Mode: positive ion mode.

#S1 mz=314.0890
#1 54.031 <7>
#2 55.931 <5>
#3 57.023 <5>
#4 57.033 <11> "C3H5O+"
#5 67.029 <10> "C3H3N2+"
#6 68.049 <6> "C4H6N+"
#7 69.033 <12> "C4H5O+"
#8 72.040 <6>
#9 72.935 <6>
#10 76.926 <5>
#11 82.036 <5>
#12 83.040 <7>
#13 92.022 <15>
#14 96.990 <6>
#15 97.026 <12>
#16 101.020 <5>
#17 108.041 <6>
#18 109.050 <15>
#19 119.034 <100>
#20 120.039 <20>
#21 136.061 <53>
#22 148.060 <14>
Annotation?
Likely formula C11H15N5O4S ([M+H]+, ion C11H16N5O4S+). (p = 0.94). Eluted at 31 s.
Chance of each structure for C11H15N5O4S [M+H]+: 5'-Deoxy-5'-(methylsulfinyl)adenosine, C[S+]([O-])CC1OC(n2cnc3c(N)ncnc32)C(O)C1O, p=0.21 | not listed, p=0.79

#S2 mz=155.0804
#1 50.014 <100>
#2 51.020 <67>
#3 53.037 <44> "C4H5+ loss of C3H6N2O2"
#4 55.933 <89>
#5 70.064 <43> "C4H8N+ loss of C3H3NO2"
#6 72.935 <48>
#7 77.040 <40> "C6H5+ loss of CH6N2O2"
#8 111.897 <19>
Which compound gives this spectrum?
Likely formula C7H10N2O2 ([M+H]+, ion C7H11N2O2+). (p = 0.90). Eluted at 36 s.
Chance of each structure for C7H10N2O2 [M+H]+: Cyclo-prolylglycine, O=C1NCC(=O)N2CCCC12, p=0.21 | cyanomethyl pyrrolidine-2-carboxylate, N#CCOC(=O)C1CCCN1, p=0.03 | not listed, p=0.76

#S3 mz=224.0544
#1 51.022 <100> "C4H3+ loss of C6H7NO5"
#2 52.025 <15>
#3 53.038 <43> "C4H5+ loss of C6H5NO5"
#4 55.017 <70> "C3H3O+ loss of C7H7NO4"
#5 56.021 <4>
#6 60.043 <8> "C2H6NO+ loss of C8H4O4"
#7 62.019 <3>
#8 63.021 <39> "C5H3+ loss of C5H7NO5"
#9 65.036 <14>
#10 65.964 <7>
#11 66.045 <5>
#12 77.037 <24> "C6H5+ loss of C4H5NO5"
#13 78.039 <14>
#14 81.033 <27> "C5H5O+ loss of C5H5NO4"
#15 82.040 <5>
#16 90.033 <10> "C6H4N+ loss of C4H6O5"
#17 91.050 <14>
#18 92.029 <4>
#19 103.036 <5>
#20 104.047 <17>
#21 107.011 <7>
#22 123.040 <18>
What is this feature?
Likely formula C10H9NO5 ([M+H]+, ion C10H10NO5+). (p = 0.81). Eluted at 73 s.

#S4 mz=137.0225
#1 50.014 <3>
#2 51.022 <27> "C4H3+ loss of C3H2O3"
#3 52.030 <26>
#4 53.000 <13>
#5 53.037 <26> "C4H5+ loss of C3O3"
#6 55.018 <91> "C3H3O+ loss of C4H2O2"
#7 61.006 <24>
#8 62.014 <100>
#9 63.021 <12>
#10 75.020 <15>
Identity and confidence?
The ion is C7H5O3+. (p = 0.94). Eluted at 88 s.

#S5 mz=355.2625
#1 55.054 <100> "C4H7+"
#2 65.038 <38> "C5H5+"
#3 67.054 <46> "C5H7+"
#4 69.067 <17>
#5 77.039 <60> "C6H5+"
#6 79.054 <74> "C6H7+"
#7 81.068 <51> "C6H9+"
#8 91.054 <97> "C7H7+"
#9 92.057 <32>
#10 93.070 <48> "C7H9+"
#11 105.068 <63>
#12 107.083 <23>
#13 117.066 <25>
#14 119.085 <33> "C9H11+"
#15 129.068 <57> "C10H9+"
#16 130.075 <22>
#17 131.086 <27> "C10H11+"
#18 142.076 <32>
#19 143.084 <20> "C11H11+"
#20 145.100 <19> "C11H13+"
#21 155.086 <41> "C12H11+"
#22 156.090 <18>
Best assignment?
The ion is C24H35O2+. This ion alone may not settle the call. (p = 0.94). Eluted at 115 s.

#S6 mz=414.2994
#1 55.053 <100> "C4H7+"
#2 57.069 <12> "C4H9+"
#3 67.054 <78> "C5H7+"
#4 69.069 <11> "C5H9+"
#5 76.039 <17> "C2H6NO2+"
#6 77.036 <66>
#7 79.054 <53> "C6H7+"
#8 81.069 <57> "C6H9+"
#9 91.053 <94> "C7H7+"
#10 93.069 <70> "C7H9+"
#11 95.084 <36> "C7H11+"
#12 105.069 <60> "C8H9+"
#13 107.083 <14>
#14 117.068 <17> "C9H9+"
#15 119.085 <28> "C9H11+"
#16 129.068 <16> "C10H9+"
#17 131.087 <20>
#18 133.100 <19> "C10H13+"
#19 145.099 <14>
#20 147.110 <11>
#21 155.081 <13>
#22 157.096 <12>
Best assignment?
The ion is C26H40NO3+. (p = 0.95). Eluted at 116 s.

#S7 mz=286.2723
#1 55.060 <1>
#2 56.049 <30> "C3H6N+"
#3 57.069 <64> "C4H9+"
#4 58.064 <60> "C3H8N+"
#5 68.047 <7>
#6 70.063 <100> "C4H8N+"
#7 71.067 <18>
#8 77.037 <4> "C6H5+"
#9 80.049 <10> "C5H6N+"
#10 86.057 <8>
#11 88.080 <22>
#12 91.051 <15>
#13 172.109 <6>
#14 182.062 <6>
#15 226.072 <9>
Annotation?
The ion is C17H36NO2+. (p = 1.00). Eluted at 131 s.

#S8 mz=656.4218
#1 56.049 <14> "C3H6N+"
#2 57.033 <3>
#3 57.069 <10> "C4H9+"
#4 60.045 <22> "C2H6NO+"
#5 69.070 <12> "C5H9+"
#6 71.085 <13> "C5H11+"
#7 74.059 <30> "C3H8NO+"
#8 84.044 <3>
#9 85.101 <5> "C6H13+"
#10 86.096 <100> "C5H12N+"
#11 87.098 <10>
#12 95.084 <6> "C7H11+"
#13 125.070 <4> "C6H9N2O+"
#14 143.080 <6> "C6H11N2O2+"
#15 147.074 <4>
#16 153.065 <5> "C7H9N2O2+"
#17 155.141 <13>
#18 210.184 <22> "C13H24NO+"
#19 211.184 <5>
#20 238.178 <9>
#21 279.206 <5> "C16H27N2O2+"
#22 297.226 <4> "C15H29N4O2+"
Best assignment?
The ion is C32H58N5O9+. Likely class: Peptidomimetics. (p = 0.94). Eluted at 139 s.

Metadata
Source: Antarctic bacteria
MS platform: Agilent QTOF
This injection: medium: CGA; treatment: lipopolysaccharide (LPS)
Project: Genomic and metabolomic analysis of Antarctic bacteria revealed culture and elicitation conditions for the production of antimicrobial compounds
